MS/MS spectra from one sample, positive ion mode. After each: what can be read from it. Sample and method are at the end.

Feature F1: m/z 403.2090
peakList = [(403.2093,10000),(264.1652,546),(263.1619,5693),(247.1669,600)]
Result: C21H32NaO6+; most likely C21H32O6 as [M+Na]+. No structure assigned. It comes off at 4.1 min.
Peaks: 247.1669: C14H24NaO2+; 263.1619: C14H24NaO3+; 403.2093: C21H32NaO6+ (precursor)

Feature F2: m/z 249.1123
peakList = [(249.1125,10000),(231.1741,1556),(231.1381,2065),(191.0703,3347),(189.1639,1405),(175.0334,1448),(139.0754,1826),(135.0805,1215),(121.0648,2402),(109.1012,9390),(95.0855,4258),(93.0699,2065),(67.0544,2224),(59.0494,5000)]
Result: The ion is C14H17O4+. It comes off at 4.1 min.
Peaks: 59.0494: C3H7O+; 67.0544: C5H7+; 93.0699: C7H9+; 95.0855: C7H11+; 109.1012: C8H13+; 121.0648: C8H9O+; 135.0805: C9H11O+; 139.0754: C8H11O2+; 191.0703: C11H11O3+; 249.1125: C14H17O4+ (precursor)

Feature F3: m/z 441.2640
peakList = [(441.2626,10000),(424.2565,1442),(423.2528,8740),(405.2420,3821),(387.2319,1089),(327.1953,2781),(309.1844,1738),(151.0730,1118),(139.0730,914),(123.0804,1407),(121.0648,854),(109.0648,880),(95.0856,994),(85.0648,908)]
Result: The ion is C27H37O5+. It comes off at 4.1 min.
Peaks: 85.0648: C5H9O+; 95.0856: C7H11+; 109.0648: C7H9O+; 121.0648: C8H9O+; 123.0804: C8H11O+; 309.1844: C21H25O2+; 327.1953: C21H27O3+; 387.2319: C27H31O2+; 405.2420: C27H33O3+; 423.2528: C27H35O4+; 441.2626: C27H37O5+ (precursor)

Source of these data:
Species: Alternaria
Instrument: Q Exactive
Material: fungal culture extract
Extract: ethyl acetate
Time: 3 weeks
Method: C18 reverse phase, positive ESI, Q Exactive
Title: Chemical and Genetic Fungal Diversity
Accession: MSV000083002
